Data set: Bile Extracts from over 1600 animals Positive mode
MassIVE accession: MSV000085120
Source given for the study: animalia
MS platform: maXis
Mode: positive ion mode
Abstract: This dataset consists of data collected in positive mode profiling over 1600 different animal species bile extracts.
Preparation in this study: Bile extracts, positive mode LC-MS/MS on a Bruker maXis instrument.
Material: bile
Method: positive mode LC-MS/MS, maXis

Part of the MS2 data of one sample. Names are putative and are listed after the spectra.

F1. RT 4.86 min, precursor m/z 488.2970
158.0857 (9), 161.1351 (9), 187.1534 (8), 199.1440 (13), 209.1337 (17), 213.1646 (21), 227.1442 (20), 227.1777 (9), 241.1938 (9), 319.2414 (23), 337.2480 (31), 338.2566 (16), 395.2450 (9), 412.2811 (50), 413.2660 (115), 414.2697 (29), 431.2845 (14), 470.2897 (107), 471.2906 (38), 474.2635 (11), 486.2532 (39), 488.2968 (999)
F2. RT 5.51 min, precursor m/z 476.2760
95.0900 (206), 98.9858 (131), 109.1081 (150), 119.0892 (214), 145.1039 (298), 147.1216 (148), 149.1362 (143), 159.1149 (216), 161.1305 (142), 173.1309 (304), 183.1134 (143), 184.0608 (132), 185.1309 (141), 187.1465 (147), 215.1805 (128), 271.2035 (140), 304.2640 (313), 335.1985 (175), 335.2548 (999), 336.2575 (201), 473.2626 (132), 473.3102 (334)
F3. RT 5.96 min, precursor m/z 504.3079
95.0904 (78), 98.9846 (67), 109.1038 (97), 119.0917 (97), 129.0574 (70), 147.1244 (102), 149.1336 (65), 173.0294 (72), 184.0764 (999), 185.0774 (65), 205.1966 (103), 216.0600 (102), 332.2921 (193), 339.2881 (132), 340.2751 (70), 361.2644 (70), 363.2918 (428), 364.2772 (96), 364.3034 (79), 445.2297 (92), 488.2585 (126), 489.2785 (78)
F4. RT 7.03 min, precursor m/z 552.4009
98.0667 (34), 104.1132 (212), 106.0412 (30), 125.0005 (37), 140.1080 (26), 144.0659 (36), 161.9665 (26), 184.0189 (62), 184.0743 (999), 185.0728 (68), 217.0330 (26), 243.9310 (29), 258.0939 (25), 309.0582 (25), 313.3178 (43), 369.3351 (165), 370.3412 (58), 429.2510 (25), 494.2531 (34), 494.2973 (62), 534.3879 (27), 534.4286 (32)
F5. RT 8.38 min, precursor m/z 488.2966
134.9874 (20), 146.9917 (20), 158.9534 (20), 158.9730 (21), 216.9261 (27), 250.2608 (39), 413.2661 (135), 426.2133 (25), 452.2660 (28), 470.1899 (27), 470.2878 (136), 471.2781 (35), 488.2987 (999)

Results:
F1 (488.2970): Ion formula C26H43NNaO6+; adduct and structure open. Class: Steroids and steroid derivatives.
Assigned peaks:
- 209.1337: C16H17+
- 213.1646: C16H21+
- 227.1442: C16H19O+
- 337.2480: C22H34NaO+
- 413.2660: C24H38NaO4+
- 470.2897: C26H41NNaO5+
- 488.2968: precursor
F2 (476.2760): Level 3: LPE 18:3 | C23H42NO7P | [M+H]+.
Assigned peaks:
- 173.1309: C13H17+
- 183.1134: C7H20O3P+
- 184.0608: C8H10NO4+
- 185.1309: C14H17+
- 187.1465: C14H19+
- 215.1805: C16H23+
- 304.2640: C20H34NO+
- 335.1985: C16H32O5P+
F3 (504.3079): Best ion formula, uncertain: C25H47NO7P+. Class: Glycerophospholipids.
Assigned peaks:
- 98.9846: H4O4P+
- 149.1336: C11H17+
- 184.0764: C12H10NO+
- 205.1966: C15H25+
- 339.2881: C21H39O3+
- 363.2918: C23H39O3+
F4 (552.4009): Likely formula C28H58NO7P ([M+H]+, ion C28H59NO7P+).
Assigned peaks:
- 369.3351: C23H45O3+
F5 (488.2966): Ion formula C26H43NNaO6+; adduct and structure open.
Assigned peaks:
- 146.9917: C4H3O6+
- 413.2661: C24H38NaO4+
- 470.2878: C26H41NNaO5+
- 488.2987: precursor
